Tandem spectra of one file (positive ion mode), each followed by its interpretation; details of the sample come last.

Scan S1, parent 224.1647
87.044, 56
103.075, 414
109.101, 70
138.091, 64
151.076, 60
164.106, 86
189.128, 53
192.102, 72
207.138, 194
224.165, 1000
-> The ion is C13H22NO2+. RT = 7.3 min.
Assigned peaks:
m/z 224.165 C13H22NO2+ precursor
m/z 207.138 C13H19O2+ loss of NH3
m/z 189.128 C13H17O+ loss of H2O + NH3
m/z 164.106 C10H14NO+ loss of C3H8O
m/z 151.076 C9H11O2+ loss of C4H11N
m/z 138.091 C8H12NO+ loss of C5H10O
m/z 109.101 C8H13+ loss of C5H9NO2
m/z 103.075 C5H11O2+ loss of C8H11N
m/z 87.044 C4H7O2+ loss of C9H15N

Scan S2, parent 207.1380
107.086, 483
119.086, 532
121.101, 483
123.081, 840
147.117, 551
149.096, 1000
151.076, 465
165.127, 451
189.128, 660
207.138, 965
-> The ion is C13H19O2+. RT = 7.3 min.
Assigned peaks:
m/z 207.138 C13H19O2+ precursor
m/z 189.128 C13H17O+ loss of H2O
m/z 165.127 C11H17O+ loss of C2H2O
m/z 151.076 C9H11O2+ loss of C4H8
m/z 149.096 C10H13O+ loss of C3H6O
m/z 147.117 C11H15+ loss of C2H4O2
m/z 123.081 C8H11O+ loss of C5H8O
m/z 121.101 C9H13+ loss of C4H6O2
m/z 119.086 C9H11+ loss of C4H8O2
m/z 107.086 C8H11+ loss of C5H8O2

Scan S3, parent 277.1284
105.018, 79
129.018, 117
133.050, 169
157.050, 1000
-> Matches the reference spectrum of Triethyl citrate. Formula C12H20O7, ion [M+H]+, structure CCOC(=O)CC(O)(CC(=O)OCC)C(=O)OCC. Belongs to Carboxylic acids and derivatives. RT = 7.4 min.
Assigned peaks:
m/z 157.050 C7H9O4+ loss of C5H12O3
m/z 133.050 C5H9O4+ loss of C7H12O3
m/z 129.018 C5H5O4+ loss of C7H16O3
m/z 105.018 C3H5O4+ loss of C9H16O3

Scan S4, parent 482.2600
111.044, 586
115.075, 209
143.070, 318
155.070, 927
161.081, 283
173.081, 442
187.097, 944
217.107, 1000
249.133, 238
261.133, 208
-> Ion C21H40NO11+, likely [M+NH4]+ of C21H36O11; structure open. RT = 7.3 min.
Assigned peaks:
m/z 261.133 C12H21O6+
m/z 249.133 C11H21O6+
m/z 217.107 C10H17O5+
m/z 187.097 C9H15O4+
m/z 173.081 C8H13O4+
m/z 161.081 C7H13O4+
m/z 155.070 C8H11O3+
m/z 143.070 C7H11O3+
m/z 115.075 C6H11O2+
m/z 111.044 C6H7O2+

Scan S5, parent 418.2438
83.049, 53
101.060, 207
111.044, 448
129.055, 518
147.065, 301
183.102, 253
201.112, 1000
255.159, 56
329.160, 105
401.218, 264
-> C20H32O8, [M+NH4]+: (AA-BD)2 cylic or an isomer (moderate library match). O=C1CCCCC(=O)OCCCCOC(=O)CCCCC(=O)OCCCCO1. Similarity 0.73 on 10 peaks. RT = 7.1 min.
Assigned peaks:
m/z 401.218 C20H33O8+ loss of NH3
m/z 255.159 C14H23O4+ loss of C6H13NO4
m/z 201.112 C10H17O4+
m/z 183.102 C10H15O3+
m/z 147.065 C6H11O4+
m/z 129.055 C6H9O3+
m/z 111.044 C6H7O2+
m/z 101.060 C5H9O2+
m/z 83.049 C5H7O+

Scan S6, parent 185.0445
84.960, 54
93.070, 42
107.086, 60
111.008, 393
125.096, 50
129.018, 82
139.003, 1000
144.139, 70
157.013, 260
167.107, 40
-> The ion is C8H9O5+. RT = 7.0 min.
Assigned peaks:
m/z 157.013 C6H5O5+ loss of C2H4
m/z 129.018 C5H5O4+ loss of C3H4O
m/z 111.008 C5H3O3+ loss of C3H6O2
Ranked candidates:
3-ethoxycarbonylpent-2-enedioic acid, CCOC(=O)C(=CC(=O)O)CC(=O)O as [M+H-H2O]+ 0.25
ethyl 2-(2,5-dioxofuran-3-yl)acetate, CCOC(=O)CC1=CC(=O)OC1=O as [M+H]+ 0.18
Ethyl aconitate, CCOC(=O)C=C(CC(=O)O)C(=O)O as [M+H-H2O]+ 0.13
ethyl (2E)-2-(4-hydroxy-5-oxofuran-2-ylidene)acetate, CCOC(=O)C=C1C=C(O)C(=O)O1 as [M+H]+ 0.04
not listed 0.40

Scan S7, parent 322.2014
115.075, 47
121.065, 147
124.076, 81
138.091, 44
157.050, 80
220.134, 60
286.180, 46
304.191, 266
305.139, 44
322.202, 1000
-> The ion is C18H28NO4+. RT = 7.2 min.
Assigned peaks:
m/z 322.202 C18H28NO4+ precursor
m/z 304.191 C18H26NO3+ loss of H2O
m/z 286.180 C18H24NO2+ loss of 2 H2O
m/z 220.134 C13H18NO2+ loss of C5H10O2
m/z 157.050 C7H9O4+ loss of C11H19N
m/z 138.091 C8H12NO+ loss of C10H16O3
m/z 124.076 C7H10NO+ loss of C11H18O3
m/z 121.065 C8H9O+
m/z 115.075 C6H11O2+

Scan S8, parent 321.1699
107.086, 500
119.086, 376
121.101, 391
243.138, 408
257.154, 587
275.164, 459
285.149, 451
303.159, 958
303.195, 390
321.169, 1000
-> Ion C18H25O5+, likely [M+H]+ of C18H24O5; structure open. RT = 7.3 min.
Assigned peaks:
m/z 321.169 C18H25O5+ precursor
m/z 303.159 C18H23O4+ loss of H2O
m/z 285.149 C18H21O3+ loss of 2 H2O
m/z 275.164 C17H23O3+ loss of CH2O2
m/z 257.154 C17H21O2+ loss of CH2O2 + H2O
m/z 243.138 C16H19O2+ loss of C2H6O3
m/z 121.101 C9H13+
m/z 119.086 C9H11+
m/z 107.086 C8H11+

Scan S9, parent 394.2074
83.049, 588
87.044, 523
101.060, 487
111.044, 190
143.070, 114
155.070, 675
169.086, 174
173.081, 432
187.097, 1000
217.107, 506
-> Ion C17H32NO9+, likely [M+NH4]+ of C17H28O9; structure open. Class: Carboxylic acids and derivatives. RT = 7.0 min.
Assigned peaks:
m/z 217.107 C10H17O5+ loss of C7H15NO4
m/z 187.097 C9H15O4+
m/z 173.081 C8H13O4+
m/z 169.086 C9H13O3+
m/z 155.070 C8H11O3+
m/z 143.070 C7H11O3+
m/z 111.044 C6H7O2+
m/z 101.060 C5H9O2+
m/z 87.044 C4H7O2+
m/z 83.049 C5H7O+

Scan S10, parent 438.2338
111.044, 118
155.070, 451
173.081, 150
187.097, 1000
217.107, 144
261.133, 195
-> Ion C19H36NO10+, likely [M+NH4]+ of C19H32O10; structure open. Class: Carboxylic acids and derivatives. RT = 7.2 min.
Assigned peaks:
m/z 261.133 C12H21O6+ loss of C7H15NO4
m/z 217.107 C10H17O5+
m/z 187.097 C9H15O4+
m/z 173.081 C8H13O4+
m/z 155.070 C8H11O3+
m/z 111.044 C6H7O2+

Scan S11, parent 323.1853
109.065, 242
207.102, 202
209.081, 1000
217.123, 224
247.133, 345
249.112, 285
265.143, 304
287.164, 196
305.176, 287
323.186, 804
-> The ion is C18H27O5+. RT = 7.2 min.
Assigned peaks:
m/z 323.186 C18H27O5+ precursor
m/z 305.176 C18H25O4+ loss of H2O
m/z 287.164 C18H23O3+ loss of 2 H2O
m/z 265.143 C15H21O4+ loss of C3H6O
m/z 249.112 C14H17O4+ loss of C4H10O
m/z 247.133 C15H19O3+ loss of C3H8O2
m/z 217.123 C14H17O2+ loss of C4H10O3
m/z 209.081 C11H13O4+ loss of C7H14O
m/z 207.102 C12H15O3+ loss of C6H12O2
m/z 109.065 C7H9O+

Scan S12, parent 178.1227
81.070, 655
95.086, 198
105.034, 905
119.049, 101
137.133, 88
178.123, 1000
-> The ion is C11H16NO+. RT = 6.9 min.
Assigned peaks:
m/z 178.123 C11H16NO+ precursor
m/z 119.049 C8H7O+ loss of C3H9N
m/z 105.034 C7H5O+ loss of C4H11N
m/z 95.086 C7H11+ loss of C4H5NO
m/z 81.070 C6H9+ loss of C5H7NO

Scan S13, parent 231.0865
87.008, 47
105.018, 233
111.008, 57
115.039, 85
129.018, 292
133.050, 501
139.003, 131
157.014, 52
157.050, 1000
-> Ion C10H15O6+, likely [M+H]+ of C10H14O6; structure open. RT = 7.0 min.
Assigned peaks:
m/z 157.050 C7H9O4+ loss of C3H6O2
m/z 157.014 C6H5O5+ loss of C4H10O
m/z 133.050 C5H9O4+ loss of C5H6O2
m/z 129.018 C5H5O4+ loss of C5H10O2
m/z 115.039 C5H7O3+ loss of C5H8O3
m/z 111.008 C5H3O3+ loss of C5H12O3
m/z 105.018 C3H5O4+ loss of C7H10O2
m/z 87.008 C3H3O3+ loss of C7H12O3
Ranked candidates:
5-ethoxy-3-ethoxycarbonyl-3-hydroxy-5-oxopentanoic acid, CCOC(=O)CC(O)(CC(=O)O)C(=O)OCC as [M+H-H2O]+ 0.07
CCOC(=O)CC(=O)CC(=O)C(=O)OCC as [M+H]+ (in silico) 0.06
CCOC(=O)CC(O)(CC(=O)OCC)C(=O)O as [M+H-H2O]+ 0.05
not listed 0.82

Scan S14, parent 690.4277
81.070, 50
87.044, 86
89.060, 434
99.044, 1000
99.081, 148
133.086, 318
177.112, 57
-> Ion C31H64NO15+, likely [M+NH4]+ of C31H60O15; structure open. Class: Organooxygen compounds. RT = 6.9 min.
Assigned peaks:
m/z 177.112 C8H17O4+
m/z 133.086 C6H13O3+
m/z 99.081 C6H11O+
m/z 99.044 C5H7O2+
m/z 89.060 C4H9O2+
m/z 87.044 C4H7O2+
m/z 81.070 C6H9+
Ranked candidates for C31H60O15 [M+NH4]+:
C#CCOCCOCCOCCOCCOCCOCCOCCOCCOCCOCCOCCOCCOCCOCCO 0.19
C=CC(=O)OCCOCCOCCOCCOCCOCCOCCOCCOCCOCCOCCOCCOCCOCC 0.06
not listed 0.75

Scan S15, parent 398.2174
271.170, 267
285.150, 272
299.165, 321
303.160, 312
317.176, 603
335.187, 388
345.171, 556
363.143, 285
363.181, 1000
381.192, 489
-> Ion C20H32NO7+, likely [M+NH4]+ of C20H28O7; structure open. RT = 7.4 min.
Assigned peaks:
m/z 381.192 C20H29O7+ loss of NH3
m/z 363.181 C20H27O6+ loss of H2O + NH3
m/z 345.171 C20H25O5+ loss of 2 H2O + NH3
m/z 335.187 C19H27O5+ loss of CH5NO2
m/z 317.176 C19H25O4+ loss of CH7NO3
m/z 303.160 C18H23O4+ loss of C2H9NO3
m/z 299.165 C19H23O3+ loss of CH9NO4
m/z 285.150 C18H21O3+ loss of C2H11NO4
m/z 271.170 C18H23O2+ loss of C2H9NO5

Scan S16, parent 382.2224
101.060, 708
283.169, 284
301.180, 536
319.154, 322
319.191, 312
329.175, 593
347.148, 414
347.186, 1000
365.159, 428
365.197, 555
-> Ion C20H32NO6+, likely [M+NH4]+ of C20H28O6; structure open. RT = 7.3 min.
Assigned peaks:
m/z 365.197 C20H29O6+ loss of NH3
m/z 347.186 C20H27O5+ loss of H2O + NH3
m/z 329.175 C20H25O4+ loss of 2 H2O + NH3
m/z 319.191 C19H27O4+ loss of CH5NO2
m/z 319.154 C18H23O5+ loss of C2H9NO
m/z 301.180 C19H25O3+ loss of CH7NO3
m/z 283.169 C19H23O2+ loss of CH9NO4
m/z 101.060 C5H9O2+

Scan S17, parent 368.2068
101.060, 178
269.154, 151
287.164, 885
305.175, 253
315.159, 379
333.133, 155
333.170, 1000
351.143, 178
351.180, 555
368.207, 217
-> Ion C19H30NO6+, likely [M+NH4]+ of C19H26O6; structure open. RT = 7.1 min.
Assigned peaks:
m/z 368.207 C19H30NO6+ precursor
m/z 351.180 C19H27O6+ loss of NH3
m/z 333.170 C19H25O5+ loss of H2O + NH3
m/z 315.159 C19H23O4+ loss of 2 H2O + NH3
m/z 305.175 C18H25O4+ loss of CH5NO2
m/z 287.164 C18H23O3+ loss of CH7NO3
m/z 269.154 C18H21O2+ loss of CH9NO4
m/z 101.060 C5H9O2+

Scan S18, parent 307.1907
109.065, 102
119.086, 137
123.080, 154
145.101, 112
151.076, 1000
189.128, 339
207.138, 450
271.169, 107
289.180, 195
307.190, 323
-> The ion is C18H27O4+. RT = 7.3 min.
Assigned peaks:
m/z 307.190 C18H27O4+ precursor
m/z 289.180 C18H25O3+ loss of H2O
m/z 271.169 C18H23O2+ loss of 2 H2O
m/z 207.138 C13H19O2+ loss of C5H8O2
m/z 189.128 C13H17O+ loss of C5H10O3
m/z 151.076 C9H11O2+ loss of C9H16O2
m/z 145.101 C11H13+ loss of C7H14O4
m/z 123.080 C8H11O+ loss of C10H16O3
m/z 119.086 C9H11+ loss of C9H16O4
m/z 109.065 C7H9O+ loss of C11H18O3

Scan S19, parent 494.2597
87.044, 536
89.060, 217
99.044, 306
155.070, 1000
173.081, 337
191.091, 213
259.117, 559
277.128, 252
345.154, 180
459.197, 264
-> Ion C22H40NO11+, likely [M+NH4]+ of C22H36O11; structure open. Class: Carboxylic acids and derivatives. RT = 7.4 min.
Assigned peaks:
m/z 345.154 C16H25O8+ loss of C6H15NO3
m/z 277.128 C12H21O7+
m/z 259.117 C12H19O6+
m/z 191.091 C8H15O5+
m/z 173.081 C8H13O4+
m/z 155.070 C8H11O3+
m/z 99.044 C5H7O2+
m/z 89.060 C4H9O2+
m/z 87.044 C4H7O2+
Ranked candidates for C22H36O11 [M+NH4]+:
CCOC(=O)CC(C)OC(=O)CC(C)OC(=O)CC(C)OC(=O)CC(C)OC(=O)CC(C)O (in silico) 0.13
not listed 0.87

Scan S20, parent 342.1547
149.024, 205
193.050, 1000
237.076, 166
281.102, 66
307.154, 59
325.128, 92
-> Ion C16H24NO7+, likely [M+NH4]+ of C16H20O7; structure open. RT = 7.0 min.
Assigned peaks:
m/z 325.128 C16H21O7+ loss of NH3
m/z 281.102 C14H17O6+ loss of C2H7NO
m/z 237.076 C12H13O5+ loss of C4H11NO2
m/z 193.050 C10H9O4+ loss of C6H15NO3
m/z 149.024 C8H5O3+ loss of C8H19NO4
Ranked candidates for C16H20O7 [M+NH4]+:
O=C1OCCOCCOCCOCCOC(=O)c2cccc1c2 0.27
O=C1OCCOCCOCCOCCOC(=O)c2ccccc21 0.08
O=C1OCCOCCOCCOCCOC(=O)c2ccc1cc2 0.04
not listed 0.61

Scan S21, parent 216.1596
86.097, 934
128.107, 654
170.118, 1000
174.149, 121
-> C11H21NO3, seen as [M+H]+; assigned to Ethyl 3-(N-butylacetamido)propionate, CCCCN(CCC(=O)OCC)C(C)=O. Class: Carboxylic acids and derivatives. RT = 7.1 min.
Assigned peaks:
m/z 174.149 C9H20NO2+ loss of C2H2O
m/z 170.118 C9H16NO2+ loss of C2H6O
m/z 128.107 C7H14NO+ from *CN(CCCC)C(C)=O
m/z 86.097 C5H12N+ loss of C6H10O3
Ranked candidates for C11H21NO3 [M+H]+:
Ethyl 3-(N-butylacetamido)propionate, CCCCN(CCC(=O)OCC)C(C)=O 0.96
not listed 0.04

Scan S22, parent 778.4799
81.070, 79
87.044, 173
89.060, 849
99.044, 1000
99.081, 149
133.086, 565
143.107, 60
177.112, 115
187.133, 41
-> Ion C35H72NO17+, likely [M+NH4]+ of C35H68O17; structure open. RT = 7.1 min.
Assigned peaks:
m/z 187.133 C10H19O3+
m/z 177.112 C8H17O4+
m/z 143.107 C8H15O2+
m/z 133.086 C6H13O3+
m/z 99.081 C6H11O+
m/z 99.044 C5H7O2+
m/z 89.060 C4H9O2+
m/z 87.044 C4H7O2+
m/z 81.070 C6H9+
Ranked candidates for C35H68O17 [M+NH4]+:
C#CCOCCOCCOCCOCCOCCOCCOCCOCCOCCOCCOCCOCCOCCOCCOCCOCCO 0.16
not listed 0.84

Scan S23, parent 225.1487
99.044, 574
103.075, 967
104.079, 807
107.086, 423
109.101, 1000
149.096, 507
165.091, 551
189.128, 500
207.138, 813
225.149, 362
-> Ion C13H21O3+, likely [M+H]+ of C13H20O3; structure open. RT = 7.2 min.
Assigned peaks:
m/z 225.149 C13H21O3+ precursor
m/z 207.138 C13H19O2+ loss of H2O
m/z 189.128 C13H17O+ loss of 2 H2O
m/z 165.091 C10H13O2+ loss of C3H8O
m/z 149.096 C10H13O+ loss of C3H8O2
m/z 109.101 C8H13+ loss of C5H8O3
m/z 107.086 C8H11+ loss of C5H10O3
m/z 103.075 C5H11O2+ loss of C8H10O
m/z 99.044 C5H7O2+ loss of C8H14O

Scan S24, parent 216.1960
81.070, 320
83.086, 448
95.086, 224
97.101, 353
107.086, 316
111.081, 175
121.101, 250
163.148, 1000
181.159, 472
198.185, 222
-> The ion is C12H26NO2+. RT = 6.9 min.
Assigned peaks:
m/z 198.185 C12H24NO+ loss of H2O
m/z 181.159 C12H21O+ loss of H2O + NH3
m/z 163.148 C12H19+ loss of 2 H2O + NH3
m/z 121.101 C9H13+ loss of C3H13NO2
m/z 111.081 C7H11O+ loss of C5H15NO
m/z 107.086 C8H11+ loss of C4H15NO2
m/z 97.101 C7H13+ loss of C5H13NO2
m/z 95.086 C7H11+ loss of C5H15NO2
m/z 83.086 C6H11+ loss of C6H15NO2
m/z 81.070 C6H9+ loss of C6H17NO2

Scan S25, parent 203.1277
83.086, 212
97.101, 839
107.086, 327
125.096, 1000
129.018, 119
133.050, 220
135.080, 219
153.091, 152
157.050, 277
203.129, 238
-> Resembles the [M+H]+ spectrum of Azelaic acid (O=C(O)CCCCCCCC(=O)O, m/z 189.1121); the precursor differs by +CH2. 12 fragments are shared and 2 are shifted. That gives C10H18O4 ([M+H]+). The formula is firmer than the structure. RT = 7.2 min.
Assigned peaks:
m/z 203.129 C10H19O4+ precursor
m/z 153.091 C9H13O2+ loss of CH6O2
m/z 135.080 C9H11O+ loss of CH8O3
m/z 125.096 C8H13O+ loss of C2H6O3
m/z 107.086 C8H11+ loss of C2H8O4
m/z 97.101 C7H13+ loss of C3H6O4
m/z 83.086 C6H11+ loss of C4H8O4

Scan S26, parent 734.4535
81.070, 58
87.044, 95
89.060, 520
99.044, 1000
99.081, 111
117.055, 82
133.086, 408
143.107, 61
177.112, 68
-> Ion C33H68NO16+, likely [M+NH4]+ of C33H64O16; structure open. RT = 7.1 min.
Assigned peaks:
m/z 177.112 C8H17O4+
m/z 143.107 C8H15O2+
m/z 133.086 C6H13O3+
m/z 117.055 C5H9O3+
m/z 99.081 C6H11O+
m/z 99.044 C5H7O2+
m/z 89.060 C4H9O2+
m/z 87.044 C4H7O2+
m/z 81.070 C6H9+

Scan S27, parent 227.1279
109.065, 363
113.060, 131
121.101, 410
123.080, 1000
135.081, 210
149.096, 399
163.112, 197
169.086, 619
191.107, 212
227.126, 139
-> The ion is C12H19O4+. RT = 7.4 min.
Assigned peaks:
m/z 227.126 C12H19O4+ precursor
m/z 191.107 C12H15O2+ loss of 2 H2O
m/z 169.086 C9H13O3+ loss of C3H6O
m/z 163.112 C11H15O+ loss of CH2O2 + H2O
m/z 149.096 C10H13O+ loss of C2H6O3
m/z 135.081 C9H11O+ loss of C3H8O3
m/z 123.080 C8H11O+ loss of C4H8O3
m/z 121.101 C9H13+ loss of C3H6O4
m/z 113.060 C6H9O2+ loss of C6H10O2
m/z 109.065 C7H9O+ loss of C5H10O3

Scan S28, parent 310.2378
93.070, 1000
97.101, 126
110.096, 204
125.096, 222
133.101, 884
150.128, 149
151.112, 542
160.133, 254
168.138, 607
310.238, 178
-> The ion is C18H32NO3+. RT = 7.2 min.
Assigned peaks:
m/z 310.238 C18H32NO3+ precursor
m/z 168.138 C10H18NO+ loss of C8H14O2
m/z 160.133 C8H18NO2+ loss of C10H14O
m/z 151.112 C10H15O+ loss of C8H17NO2
m/z 150.128 C10H16N+ loss of C8H16O3
m/z 133.101 C10H13+ loss of C8H19NO3
m/z 125.096 C8H13O+ loss of C10H19NO2
m/z 110.096 C7H12N+
m/z 97.101 C7H13+
m/z 93.070 C7H9+

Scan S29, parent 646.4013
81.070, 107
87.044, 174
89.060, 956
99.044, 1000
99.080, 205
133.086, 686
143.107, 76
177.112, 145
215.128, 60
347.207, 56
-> Ion C29H60NO14+, likely [M+NH4]+ of C29H56O14; structure open. Class: Carboxylic acids and derivatives. RT = 6.9 min.
Assigned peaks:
m/z 347.207 C17H31O7+
m/z 215.128 C11H19O4+
m/z 177.112 C8H17O4+
m/z 143.107 C8H15O2+
m/z 133.086 C6H13O3+
m/z 99.080 C6H11O+
m/z 99.044 C5H7O2+
m/z 89.060 C4H9O2+
m/z 87.044 C4H7O2+
m/z 81.070 C6H9+
Ranked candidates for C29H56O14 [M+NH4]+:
C#CCOCCOCCOCCOCCOCCOCCOCCOCCOCCOCCOCCOCCOCCO 0.21
not listed 0.79

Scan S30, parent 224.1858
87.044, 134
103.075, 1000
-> Ion C10H26NO4+, likely [M+NH4]+ of C10H22O4; structure open. RT = 7.2 min.
Assigned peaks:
m/z 103.075 C5H11O2+ loss of C5H15NO2
m/z 87.044 C4H7O2+ loss of C6H19NO2
Ranked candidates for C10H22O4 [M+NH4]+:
1-[2-(2,2-dimethoxyethoxy)ethoxy]butane, CCCCOCCOCC(OC)OC 0.29
CCCCOCCOCCOCOC (in silico) 0.03
not listed 0.68

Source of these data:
Source given for the study: environmental samples
Mass spectrometer: Q Exactive
Preparation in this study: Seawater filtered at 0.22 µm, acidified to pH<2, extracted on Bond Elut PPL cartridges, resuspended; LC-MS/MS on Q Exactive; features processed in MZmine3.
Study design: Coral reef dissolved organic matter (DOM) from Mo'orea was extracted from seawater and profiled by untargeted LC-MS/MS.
Method: Q Exactive LC-MS/MS, PPL extract
Material: seawater DOM (PPL extract)
Setting: coral reef, Mo'orea
Title: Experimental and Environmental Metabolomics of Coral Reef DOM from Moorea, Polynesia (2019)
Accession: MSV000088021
